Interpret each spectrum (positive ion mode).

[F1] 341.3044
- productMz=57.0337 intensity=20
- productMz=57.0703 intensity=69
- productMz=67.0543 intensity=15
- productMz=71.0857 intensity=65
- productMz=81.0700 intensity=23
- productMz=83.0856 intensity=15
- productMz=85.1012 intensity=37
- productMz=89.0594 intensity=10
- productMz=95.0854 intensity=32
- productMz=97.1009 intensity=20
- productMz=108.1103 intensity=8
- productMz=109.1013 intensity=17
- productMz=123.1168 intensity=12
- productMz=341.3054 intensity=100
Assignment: Composition C21H41O3+; not identified further. Likely class: Glycerolipids. tR 509 s.
Annotated peaks: 57.0337 C3H5O+ | 57.0703 C4H9+ | 67.0543 C5H7+ | 71.0857 C5H11+ | 81.0700 C6H9+ | 83.0856 C6H11+ | 85.1012 C6H13+ | 95.0854 C7H11+ | 97.1009 C7H13+ | 109.1013 C8H13+ | 123.1168 C9H15+ | 341.3054 precursor

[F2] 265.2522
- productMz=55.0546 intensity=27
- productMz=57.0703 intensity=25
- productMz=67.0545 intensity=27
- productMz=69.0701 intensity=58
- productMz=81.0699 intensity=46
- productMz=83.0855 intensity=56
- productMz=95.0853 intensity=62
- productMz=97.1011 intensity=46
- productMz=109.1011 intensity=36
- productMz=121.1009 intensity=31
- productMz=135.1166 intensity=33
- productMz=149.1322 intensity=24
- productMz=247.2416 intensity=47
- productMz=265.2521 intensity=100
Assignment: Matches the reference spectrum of FA 18:1: C18H34O2, ion [M+H-H2O]+. (fatty acid). tR 502 s.
Annotated peaks: 55.0546 C4H7+ | 57.0703 C4H9+ | 67.0545 C5H7+ | 69.0701 C5H9+ | 81.0699 C6H9+ | 83.0855 C6H11+ | 95.0853 C7H11+ | 97.1011 C7H13+ | 109.1011 C8H13+ | 121.1009 C9H13+ | 135.1166 C10H15+ | 149.1322 C11H17+ | 247.2416 C18H31+ (loss of H2O) | 265.2521 precursor

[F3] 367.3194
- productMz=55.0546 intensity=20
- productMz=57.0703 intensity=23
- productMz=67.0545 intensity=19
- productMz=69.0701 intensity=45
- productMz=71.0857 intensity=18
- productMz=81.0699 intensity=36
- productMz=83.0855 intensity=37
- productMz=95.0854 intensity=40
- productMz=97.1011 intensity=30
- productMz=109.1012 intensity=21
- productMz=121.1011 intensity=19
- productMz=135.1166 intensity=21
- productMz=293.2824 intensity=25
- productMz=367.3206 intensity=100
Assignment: Lipid MG 20:1 (C23H44O4, [M+H-H2O]+); chains and positions are not fixed. tR 516 s.
Annotated peaks: 55.0546 C4H7+ | 57.0703 C4H9+ | 67.0545 C5H7+ | 69.0701 C5H9+ | 71.0857 C5H11+ | 81.0699 C6H9+ | 83.0855 C6H11+ | 95.0854 C7H11+ | 97.1011 C7H13+ | 109.1012 C8H13+ | 121.1011 C9H13+ | 135.1166 C10H15+ | 367.3206 precursor

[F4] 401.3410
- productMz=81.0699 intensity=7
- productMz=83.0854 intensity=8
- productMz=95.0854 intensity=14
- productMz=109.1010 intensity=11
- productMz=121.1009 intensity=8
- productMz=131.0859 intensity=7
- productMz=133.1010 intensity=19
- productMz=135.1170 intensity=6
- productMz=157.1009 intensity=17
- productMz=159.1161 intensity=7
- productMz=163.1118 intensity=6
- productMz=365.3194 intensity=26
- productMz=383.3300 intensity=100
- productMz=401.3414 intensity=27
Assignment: Composition C27H45O2+; not identified further. Likely class: Steroids and steroid derivatives. tR 507 s.
Annotated peaks: 81.0699 C6H9+ | 83.0854 C6H11+ | 95.0854 C7H11+ | 109.1010 C8H13+ | 121.1009 C9H13+ | 131.0859 C10H11+ | 133.1010 C10H13+ | 135.1170 C10H15+ | 157.1009 C12H13+ | 159.1161 C12H15+ | 163.1118 C11H15O+ | 365.3194 C27H41+ (loss of 2 H2O) | 383.3300 C27H43O+ (loss of H2O) | 401.3414 precursor

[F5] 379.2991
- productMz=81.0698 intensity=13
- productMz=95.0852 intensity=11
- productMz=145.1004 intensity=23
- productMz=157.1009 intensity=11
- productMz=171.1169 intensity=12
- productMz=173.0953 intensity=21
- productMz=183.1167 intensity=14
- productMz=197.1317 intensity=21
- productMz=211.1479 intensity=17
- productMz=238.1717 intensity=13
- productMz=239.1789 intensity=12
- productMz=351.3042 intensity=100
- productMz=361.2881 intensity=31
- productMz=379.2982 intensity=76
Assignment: Best ion formula, uncertain: C27H39O+. tR 536 s.
Annotated peaks: 81.0698 C6H9+ | 95.0852 C7H11+ | 145.1004 C11H13+ | 157.1009 C12H13+ | 171.1169 C13H15+ | 173.0953 C12H13O+ | 183.1167 C14H15+ | 197.1317 C15H17+ | 211.1479 C16H19+ | 238.1717 C18H22+• | 239.1789 C18H23+ | 351.3042 C26H39+ (loss of CO) | 361.2881 C27H37+ (loss of H2O) | 379.2982 precursor

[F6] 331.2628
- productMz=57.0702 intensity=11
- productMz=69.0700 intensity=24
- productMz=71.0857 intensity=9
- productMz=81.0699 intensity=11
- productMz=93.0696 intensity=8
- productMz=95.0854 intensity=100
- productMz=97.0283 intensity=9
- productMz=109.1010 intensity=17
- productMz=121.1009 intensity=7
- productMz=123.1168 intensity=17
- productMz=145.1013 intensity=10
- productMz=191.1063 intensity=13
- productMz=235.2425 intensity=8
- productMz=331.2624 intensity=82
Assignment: Composition C22H35O2+; not identified further. tR 497 s.
Annotated peaks: 57.0702 C4H9+ | 69.0700 C5H9+ | 71.0857 C5H11+ | 81.0699 C6H9+ | 93.0696 C7H9+ | 95.0854 C7H11+ | 97.0283 C5H5O2+ | 109.1010 C8H13+ | 121.1009 C9H13+ | 123.1168 C9H15+ | 145.1013 C11H13+ | 191.1063 C12H15O2+ | 235.2425 C17H31+ (loss of C5H4O2) | 331.2624 precursor

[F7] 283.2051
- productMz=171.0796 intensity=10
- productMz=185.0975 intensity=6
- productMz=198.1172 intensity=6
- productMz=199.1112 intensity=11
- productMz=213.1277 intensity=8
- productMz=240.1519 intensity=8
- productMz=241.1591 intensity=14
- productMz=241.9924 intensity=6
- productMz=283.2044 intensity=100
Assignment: Composition C20H27O+; not identified further. tR 520 s.
Annotated peaks: 171.0796 C12H11O+ | 199.1112 C14H15O+ (loss of C6H12) | 213.1277 C15H17O+ (loss of C5H10) | 241.1591 C17H21O+ (loss of C3H6) | 283.2044 precursor

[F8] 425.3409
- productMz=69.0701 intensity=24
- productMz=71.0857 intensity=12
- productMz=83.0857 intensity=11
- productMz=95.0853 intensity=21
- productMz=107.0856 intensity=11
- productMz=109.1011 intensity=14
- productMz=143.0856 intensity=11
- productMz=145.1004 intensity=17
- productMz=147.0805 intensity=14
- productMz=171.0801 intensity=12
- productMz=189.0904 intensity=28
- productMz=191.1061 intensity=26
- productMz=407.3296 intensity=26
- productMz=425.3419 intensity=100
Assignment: Composition C29H45O2+; not identified further. Likely class: Steroids and steroid derivatives. tR 517 s.
Annotated peaks: 69.0701 C5H9+ | 71.0857 C5H11+ | 83.0857 C6H11+ | 95.0853 C7H11+ | 107.0856 C8H11+ | 109.1011 C8H13+ | 143.0856 C11H11+ | 145.1004 C11H13+ | 147.0805 C10H11O+ | 171.0801 C12H11O+ | 189.0904 C12H13O2+ | 191.1061 C12H15O2+ | 407.3296 C29H43O+ (loss of H2O) | 425.3419 precursor

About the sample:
Source given for the study: environmental samples
MS platform: Q Exactive
Study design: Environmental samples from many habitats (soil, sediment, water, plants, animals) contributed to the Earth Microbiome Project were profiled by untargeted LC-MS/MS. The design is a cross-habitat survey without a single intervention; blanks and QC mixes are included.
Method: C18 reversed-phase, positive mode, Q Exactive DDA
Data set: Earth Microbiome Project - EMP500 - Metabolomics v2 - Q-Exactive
